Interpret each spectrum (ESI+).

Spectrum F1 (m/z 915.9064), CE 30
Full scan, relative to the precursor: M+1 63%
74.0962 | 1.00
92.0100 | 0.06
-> No annotation. Observed at 1611 s.

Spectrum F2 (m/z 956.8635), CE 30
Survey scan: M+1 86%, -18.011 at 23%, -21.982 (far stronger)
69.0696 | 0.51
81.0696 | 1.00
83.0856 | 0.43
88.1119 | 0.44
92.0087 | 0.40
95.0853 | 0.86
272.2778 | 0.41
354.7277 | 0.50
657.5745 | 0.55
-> The ion is C61H114NO6+. Observed at 1620 s.
Annotated peaks: 95.0853 C7H11+; 83.0856 C6H11+; 81.0696 C6H9+; 69.0696 C5H9+

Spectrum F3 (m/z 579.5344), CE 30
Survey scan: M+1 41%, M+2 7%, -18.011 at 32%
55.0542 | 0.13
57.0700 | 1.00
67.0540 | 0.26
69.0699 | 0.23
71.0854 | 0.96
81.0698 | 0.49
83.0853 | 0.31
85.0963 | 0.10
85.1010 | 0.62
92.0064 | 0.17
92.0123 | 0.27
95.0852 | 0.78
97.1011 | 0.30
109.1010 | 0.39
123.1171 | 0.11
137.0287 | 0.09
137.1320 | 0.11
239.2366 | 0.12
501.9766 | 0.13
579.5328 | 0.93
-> The ion is C37H71O4+. Observed at 1613 s.
Annotated peaks: 579.5328 C37H71O4+ (precursor); 239.2366 C16H31O+; 137.1320 C10H17+; 123.1171 C9H15+; 109.1010 C8H13+; 97.1011 C7H13+; 95.0852 C7H11+; 85.1010 C6H13+; 83.0853 C6H11+; 81.0698 C6H9+; 71.0854 C5H11+; 69.0699 C5H9+; 67.0540 C5H7+; 57.0700 C4H9+; 55.0542 C4H7+

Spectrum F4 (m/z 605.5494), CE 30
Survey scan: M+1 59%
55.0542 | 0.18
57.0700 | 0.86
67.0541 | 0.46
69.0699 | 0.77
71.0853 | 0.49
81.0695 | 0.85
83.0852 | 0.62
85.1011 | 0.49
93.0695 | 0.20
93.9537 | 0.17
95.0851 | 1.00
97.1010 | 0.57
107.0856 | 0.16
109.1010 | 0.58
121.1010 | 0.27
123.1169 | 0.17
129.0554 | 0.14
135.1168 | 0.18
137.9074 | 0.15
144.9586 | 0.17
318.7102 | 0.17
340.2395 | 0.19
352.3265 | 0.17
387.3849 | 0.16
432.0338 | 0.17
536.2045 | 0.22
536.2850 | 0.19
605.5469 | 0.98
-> Ion C39H73O4+, likely [M+H-H2O]+ of C39H74O5; structure open. Likely class: Glycerolipids. Observed at 1615 s.
Annotated peaks: 605.5469 C39H73O4+ (precursor); 135.1168 C10H15+; 123.1169 C9H15+; 121.1010 C9H13+; 109.1010 C8H13+; 107.0856 C8H11+; 97.1010 C7H13+; 95.0851 C7H11+; 93.0695 C7H9+; 85.1011 C6H13+; 83.0852 C6H11+; 81.0695 C6H9+; 71.0853 C5H11+; 69.0699 C5H9+; 67.0541 C5H7+; 57.0700 C4H9+; 55.0542 C4H7+

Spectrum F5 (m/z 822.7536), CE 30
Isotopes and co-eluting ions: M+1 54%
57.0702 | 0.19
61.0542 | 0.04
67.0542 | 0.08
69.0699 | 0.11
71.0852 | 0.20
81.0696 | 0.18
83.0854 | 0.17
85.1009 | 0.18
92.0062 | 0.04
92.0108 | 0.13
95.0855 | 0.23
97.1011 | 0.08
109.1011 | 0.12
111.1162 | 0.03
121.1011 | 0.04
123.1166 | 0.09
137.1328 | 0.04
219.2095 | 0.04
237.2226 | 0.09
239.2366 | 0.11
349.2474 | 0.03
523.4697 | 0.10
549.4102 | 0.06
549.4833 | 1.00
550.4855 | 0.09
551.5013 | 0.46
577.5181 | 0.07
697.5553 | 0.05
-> Level 3: TG 48:1 | C51H96O6 | [M+NH4]+. Sum composition; the individual chains are not resolved. Observed at 1617 s.
Annotated peaks: 577.5181 C37H69O4+; 551.5013 C35H67O4+; 523.4697 C33H63O4+; 239.2366 C16H31O+; 219.2095 C16H27+; 123.1166 C9H15+; 121.1011 C9H13+; 109.1011 C8H13+; 97.1011 C7H13+; 95.0855 C7H11+; 85.1009 C6H13+; 83.0854 C6H11+; 81.0696 C6H9+; 71.0852 C5H11+; 69.0699 C5H9+; 67.0542 C5H7+; 57.0702 C4H9+

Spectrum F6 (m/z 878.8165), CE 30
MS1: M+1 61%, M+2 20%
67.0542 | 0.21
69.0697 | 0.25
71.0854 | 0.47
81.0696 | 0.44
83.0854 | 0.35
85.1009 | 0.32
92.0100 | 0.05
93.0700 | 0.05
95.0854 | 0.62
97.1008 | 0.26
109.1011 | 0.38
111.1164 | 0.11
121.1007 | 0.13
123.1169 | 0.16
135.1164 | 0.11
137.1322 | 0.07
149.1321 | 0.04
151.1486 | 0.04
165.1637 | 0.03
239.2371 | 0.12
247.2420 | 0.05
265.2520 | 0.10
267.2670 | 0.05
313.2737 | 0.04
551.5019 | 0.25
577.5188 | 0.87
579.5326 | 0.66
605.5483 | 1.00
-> [M+NH4]+ of TG 52:1, C55H104O6 (rule-based lipid annotation). Only the total of carbons and double bonds is known. Observed at 1616 s.
Annotated peaks: 605.5483 C39H73O4+; 579.5326 C37H71O4+; 577.5188 C37H69O4+; 551.5019 C35H67O4+; 313.2737 C19H37O3+; 267.2670 C18H35O+; 265.2520 C18H33O+; 247.2420 C18H31+; 239.2371 C16H31O+; 151.1486 C11H19+; 149.1321 C11H17+; 137.1322 C10H17+; 135.1164 C10H15+; 123.1169 C9H15+; 121.1007 C9H13+; 111.1164 C8H15+; 109.1011 C8H13+; 97.1008 C7H13+; 95.0854 C7H11+; 93.0700 C7H9+; 85.1009 C6H13+; 83.0854 C6H11+; 81.0696 C6H9+; 71.0854 C5H11+; 69.0697 C5H9+; 67.0542 C5H7+

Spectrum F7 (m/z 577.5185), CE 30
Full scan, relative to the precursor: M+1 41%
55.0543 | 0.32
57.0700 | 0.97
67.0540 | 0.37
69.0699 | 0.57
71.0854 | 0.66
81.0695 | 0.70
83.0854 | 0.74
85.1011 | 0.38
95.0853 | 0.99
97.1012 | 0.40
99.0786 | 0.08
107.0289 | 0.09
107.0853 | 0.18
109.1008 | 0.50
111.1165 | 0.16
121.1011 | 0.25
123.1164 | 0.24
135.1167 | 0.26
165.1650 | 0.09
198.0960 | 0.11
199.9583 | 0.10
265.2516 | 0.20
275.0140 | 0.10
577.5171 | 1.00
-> The ion is C37H69O4+. Likely class: Glycerolipids. Observed at 1618 s.
Annotated peaks: 577.5171 C37H69O4+ (precursor); 265.2516 C18H33O+; 135.1167 C10H15+; 123.1164 C9H15+; 121.1011 C9H13+; 111.1165 C8H15+; 109.1008 C8H13+; 107.0853 C8H11+; 97.1012 C7H13+; 95.0853 C7H11+; 85.1011 C6H13+; 83.0854 C6H11+; 81.0695 C6H9+; 71.0854 C5H11+; 69.0699 C5H9+; 67.0540 C5H7+; 57.0700 C4H9+; 55.0543 C4H7+

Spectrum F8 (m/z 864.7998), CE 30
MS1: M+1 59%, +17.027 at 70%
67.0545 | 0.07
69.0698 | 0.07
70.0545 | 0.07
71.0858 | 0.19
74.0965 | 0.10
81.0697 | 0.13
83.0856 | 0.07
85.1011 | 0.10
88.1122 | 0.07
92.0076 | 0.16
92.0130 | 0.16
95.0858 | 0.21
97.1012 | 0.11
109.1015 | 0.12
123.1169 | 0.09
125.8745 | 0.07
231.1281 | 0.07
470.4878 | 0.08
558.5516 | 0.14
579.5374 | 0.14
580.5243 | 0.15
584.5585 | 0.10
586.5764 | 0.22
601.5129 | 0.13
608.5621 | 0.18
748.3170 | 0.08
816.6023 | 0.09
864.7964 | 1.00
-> The ion is C54H106NO6+. Observed at 1617 s.
Annotated peaks: 864.7964 C54H106NO6+ (precursor); 608.5621 C38H74NO4+; 586.5764 C36H76NO4+; 584.5585 C36H74NO4+; 123.1169 C9H15+; 109.1015 C8H13+; 97.1012 C7H13+; 95.0858 C7H11+; 85.1011 C6H13+; 83.0856 C6H11+; 81.0697 C6H9+; 71.0858 C5H11+; 69.0698 C5H9+; 67.0545 C5H7+

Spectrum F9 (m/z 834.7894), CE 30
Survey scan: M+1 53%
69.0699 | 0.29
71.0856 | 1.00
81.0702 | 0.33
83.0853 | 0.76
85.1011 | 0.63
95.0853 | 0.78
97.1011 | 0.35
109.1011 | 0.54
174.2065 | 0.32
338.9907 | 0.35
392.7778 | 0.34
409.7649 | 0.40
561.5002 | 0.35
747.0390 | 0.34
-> Ion C53H104NO5+, likely [M+NH4]+ of C53H100O5; structure open. Observed at 1619 s.
Annotated peaks: 109.1011 C8H13+; 97.1011 C7H13+; 95.0853 C7H11+; 85.1011 C6H13+; 83.0853 C6H11+; 81.0702 C6H9+; 71.0856 C5H11+; 69.0699 C5H9+

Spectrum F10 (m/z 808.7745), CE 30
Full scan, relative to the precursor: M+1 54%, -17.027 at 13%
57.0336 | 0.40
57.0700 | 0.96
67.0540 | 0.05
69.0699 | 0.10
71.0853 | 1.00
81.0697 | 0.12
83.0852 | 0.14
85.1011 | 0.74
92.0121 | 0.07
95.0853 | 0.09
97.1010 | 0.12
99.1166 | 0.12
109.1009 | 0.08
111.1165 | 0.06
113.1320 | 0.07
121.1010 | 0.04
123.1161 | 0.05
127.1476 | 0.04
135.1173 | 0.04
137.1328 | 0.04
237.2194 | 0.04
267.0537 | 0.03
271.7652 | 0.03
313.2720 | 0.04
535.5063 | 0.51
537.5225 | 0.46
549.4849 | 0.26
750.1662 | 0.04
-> Ion C51H102NO5+, likely [M+NH4]+ of C51H98O5; structure open. Likely class: Glycerolipids. Observed at 1612 s.
Annotated peaks: 537.5225 C35H69O3+; 535.5063 C35H67O3+; 137.1328 C10H17+; 135.1173 C10H15+; 127.1476 C9H19+; 123.1161 C9H15+; 113.1320 C8H17+; 111.1165 C8H15+; 109.1009 C8H13+; 99.1166 C7H15+; 97.1010 C7H13+; 95.0853 C7H11+; 85.1011 C6H13+; 83.0852 C6H11+; 81.0697 C6H9+; 71.0853 C5H11+; 69.0699 C5H9+; 67.0540 C5H7+; 57.0700 C4H9+; 57.0336 C3H5O+

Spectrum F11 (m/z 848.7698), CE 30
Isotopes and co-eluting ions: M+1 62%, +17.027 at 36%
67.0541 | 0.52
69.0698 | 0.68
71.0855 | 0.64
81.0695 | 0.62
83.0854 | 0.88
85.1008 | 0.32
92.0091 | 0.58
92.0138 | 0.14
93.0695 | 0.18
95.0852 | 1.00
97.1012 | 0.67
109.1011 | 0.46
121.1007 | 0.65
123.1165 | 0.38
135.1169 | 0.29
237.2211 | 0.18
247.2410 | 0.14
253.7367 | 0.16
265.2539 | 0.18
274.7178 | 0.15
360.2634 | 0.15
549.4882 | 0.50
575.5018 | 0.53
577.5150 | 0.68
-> Level 3: TG 50:2 | C53H98O6 | [M+NH4]+. Sum composition; the individual chains are not resolved. Observed at 1617 s.
Annotated peaks: 575.5018 C37H67O4+; 549.4882 C35H65O4+; 247.2410 C18H31+; 237.2211 C16H29O+; 135.1169 C10H15+; 123.1165 C9H15+; 121.1007 C9H13+; 109.1011 C8H13+; 97.1012 C7H13+; 95.0852 C7H11+; 93.0695 C7H9+; 85.1008 C6H13+; 83.0854 C6H11+; 81.0695 C6H9+; 71.0855 C5H11+; 69.0698 C5H9+; 67.0541 C5H7+

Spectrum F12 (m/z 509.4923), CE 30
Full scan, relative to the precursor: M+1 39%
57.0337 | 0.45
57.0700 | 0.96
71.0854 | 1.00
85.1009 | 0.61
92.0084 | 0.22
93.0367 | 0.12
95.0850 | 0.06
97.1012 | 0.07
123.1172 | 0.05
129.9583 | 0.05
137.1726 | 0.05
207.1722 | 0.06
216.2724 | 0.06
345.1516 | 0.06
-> Best ion formula, uncertain: C33H65O3+. Observed at 1615 s.
Annotated peaks: 123.1172 C9H15+; 97.1012 C7H13+; 95.0850 C7H11+; 85.1009 C6H13+; 71.0854 C5H11+; 57.0700 C4H9+; 57.0337 C3H5O+

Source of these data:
Source: Mus musculus
Mass spectrometer: Thermo Q Exactive Orbitrap
Material: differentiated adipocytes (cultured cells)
Strain: 3T3-L1
Genotype: Bckdha knockout
Cobalamin: 500 nM
Treatment: iso-FA 16:0[D7] tracer
Dose: 100 uM
Time: 96 h
Title: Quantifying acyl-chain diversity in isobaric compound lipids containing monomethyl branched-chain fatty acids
